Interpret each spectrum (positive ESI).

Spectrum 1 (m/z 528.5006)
511.4713[15] [C32H63O4+]
311.2584[36]
197.0041[17]
147.0653[27] [C6H11O4+]
129.0551[40] [C6H9O3+]
111.0445[47] [C6H7O2+]
102.1283[14]
101.0604[35] [C5H9O2+]
88.1127[29]
85.1019[76] [C6H13+]
83.0499[17] [C5H7O+]
71.0863[100] [C5H11+]
59.0613[77]
57.0708[73] [C4H9+]
ID: Composition C32H66NO4+; not identified further. Class: Fatty Acyls. RT = 2.7 min

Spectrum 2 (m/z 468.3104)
468.3095[10] [C22H47NO7P+ precursor]
185.0772[5]
184.0736[100]
125.0000[9] [C2H6O4P+]
104.1076[5] [C5H14NO+]
91.9323[5]
88.1128[5] [C5H14N+]
86.0971[18] [C5H12N+]
60.0816[5] [C3H10N+]
59.0612[15]
57.0707[3]
ID: Lipid: LPC 14:0 (C22H46NO7P, [M+H]+). RT = 2.7 min

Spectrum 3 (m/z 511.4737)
311.2584[24] [C19H35O3+]
147.0654[32] [C6H11O4+]
129.0551[41] [C6H9O3+]
111.0447[34] [C6H7O2+]
101.0602[36] [C5H9O2+]
99.1174[11] [C7H15+]
91.9309[15]
89.0603[9]
88.1127[17]
85.1019[70] [C6H13+]
83.0498[9] [C5H7O+]
71.0863[100] [C5H11+]
59.0613[49]
57.0708[81] [C4H9+]
ID: Composition C32H63O4+; not identified further. Class: Fatty Acyls. RT = 2.8 min

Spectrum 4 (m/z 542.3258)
542.3244[33] [C28H49NO7P+ precursor]
526.1831[9]
525.1802[34]
337.0245[7]
184.0736[100]
147.1170[6] [C11H15+]
125.0003[16] [C2H6O4P+]
104.1075[63] [C5H14NO+]
88.1128[9] [C5H14N+]
86.0971[25] [C5H12N+]
83.0498[8] [C5H7O+]
60.0817[8] [C3H10N+]
59.0613[29]
57.0707[7] [C4H9+]
ID: Level 3: LPC 20:5 | C28H48NO7P | [M+H]+. RT = 2.8 min

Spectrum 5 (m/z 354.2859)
175.1331[6] [C9H19O3+]
119.0706[4]
104.0792[3]
103.0759[100] [C5H11O2+]
101.0967[3]
87.0447[12] [C4H7O2+]
59.0500[22] [C3H7O+]
ID: C17H40NO6+; most likely C17H36O6 as [M+NH4]+. No structure assigned. Class: Organooxygen compounds. RT = 2.8 min.
Chance of each structure for C17H36O6 [M+NH4]+: CCCCOCCOCCOCOCCOCCOCCCC, p=0.42; other, p=0.58

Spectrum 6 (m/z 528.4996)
511.4720[18] [C32H63O4+]
329.2683[14] [C19H37O4+]
311.2574[36]
147.0654[31] [C6H11O4+]
132.9054[19]
129.0549[34] [C6H9O3+]
111.0446[35] [C6H7O2+]
101.0603[36] [C5H9O2+]
91.9330[14]
88.1127[22]
85.1018[54] [C6H13+]
71.0863[100] [C5H11+]
59.0613[71]
57.0708[68] [C4H9+]
ID: Composition C32H66NO4+; not identified further. Class: Fatty Acyls. RT = 2.8 min

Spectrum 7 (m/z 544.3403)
544.3405[8] [C28H51NO7P+ precursor]
185.0771[4]
184.0736[100]
125.0001[11] [C2H6O4P+]
86.0971[18] [C5H12N+]
60.0816[3]
ID: lysophosphatidylcholine; LPC 20:4; C28H50NO7P; [M+H]+. RT = 2.9 min

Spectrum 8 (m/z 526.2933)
386.2779[16]
385.2740[100]
131.0857[8] [C10H11+]
119.0858[12] [C9H11+]
117.0702[9] [C9H9+]
107.0862[8] [C8H11+]
105.0703[13] [C8H9+]
95.0862[10] [C7H11+]
93.0705[22] [C7H9+]
91.0549[21] [C7H7+]
81.0706[12] [C6H9+]
79.0549[22] [C6H7+]
67.0550[21] [C5H7+]
59.0613[10]
ID: lysophosphatidylethanolamine; LPE 22:6; C27H44NO7P; [M+H]+. RT = 2.9 min

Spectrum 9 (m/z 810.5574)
810.5594[35] [C41H80NO14+ precursor]
793.5294[13] [C41H77O14+]
291.2319[18] [C19H31O2+]
247.2060[29] [C17H27O+]
177.1127[17] [C8H17O4+]
147.0809[12] [C10H11O+]
133.0861[51] [C6H13O3+]
131.0706[13] [C6H11O3+]
121.0649[17] [C8H9O+]
91.9291[14]
89.0604[100] [C4H9O2+]
87.0446[23] [C4H7O2+]
71.0863[49] [C5H11+]
57.0707[17] [C4H9+]
ID: C41H80NO14+; most likely C41H76O14 as [M+NH4]+. No structure assigned. Class: Phenol ethers. RT = 2.9 min.
Chance of each structure for C41H76O14 [M+NH4]+: CCCCCCCCCc1ccc(OCCOCCOCCOCCOCCOCCOCCOCCOCCOCCOCCOCCOCCO)cc1, p=0.46; CCCCCCC(C)(C)c1ccc(OCCOCCOCCOCCOCCOCCOCCOCCOCCOCCOCCOCCOCCO)cc1, p=0.07; CCC(C)CCC(CC)c1ccc(OCCOCCOCCOCCOCCOCCOCCOCCOCCOCCOCCOCCOCCO)cc1, p=0.05; CCCCCC(C)(CC)c1ccc(OCCOCCOCCOCCOCCOCCOCCOCCOCCOCCOCCOCCOCCO)cc1, p=0.04; other, p=0.38

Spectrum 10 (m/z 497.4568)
311.2586[14] [C19H35O3+]
297.2433[13] [C18H33O3+]
147.0656[38] [C6H11O4+]
129.0549[60] [C6H9O3+]
111.0446[47] [C6H7O2+]
102.1281[13]
101.0603[50] [C5H9O2+]
99.1176[9] [C7H15+]
88.1127[14]
85.1019[77] [C6H13+]
83.0498[14] [C5H7O+]
71.0863[100] [C5H11+]
59.0612[67]
57.0708[83] [C4H9+]
ID: Composition C31H61O4+; not identified further. Class: Fatty Acyls. RT = 2.9 min

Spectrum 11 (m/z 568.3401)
568.3406[19] [C30H51NO7P+ precursor]
185.0771[3]
184.0736[100]
125.0001[13] [C2H6O4P+]
104.1075[28] [C5H14NO+]
86.0971[24] [C5H12N+]
60.0816[6] [C3H10N+]
ID: LPC 22:6, C30H50NO7P, [M+H]+; lysophosphatidylcholine by its class-specific fragments. RT = 2.9 min

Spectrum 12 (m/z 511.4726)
311.2581[26] [C19H35O3+]
184.0731[15]
147.0654[33] [C6H11O4+]
140.0689[8]
129.0550[42] [C6H9O3+]
111.0445[37] [C6H7O2+]
101.0604[38] [C5H9O2+]
99.1175[9] [C7H15+]
88.1128[10]
85.1019[61] [C6H13+]
83.0498[4] [C5H7O+]
71.0863[100] [C5H11+]
59.0613[48]
57.0708[85] [C4H9+]
ID: Composition C32H63O4+; not identified further. Class: Fatty Acyls. RT = 2.9 min

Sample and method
Organism or sample type: Homo sapiens
Acquired on: Q-Exactive
Preparation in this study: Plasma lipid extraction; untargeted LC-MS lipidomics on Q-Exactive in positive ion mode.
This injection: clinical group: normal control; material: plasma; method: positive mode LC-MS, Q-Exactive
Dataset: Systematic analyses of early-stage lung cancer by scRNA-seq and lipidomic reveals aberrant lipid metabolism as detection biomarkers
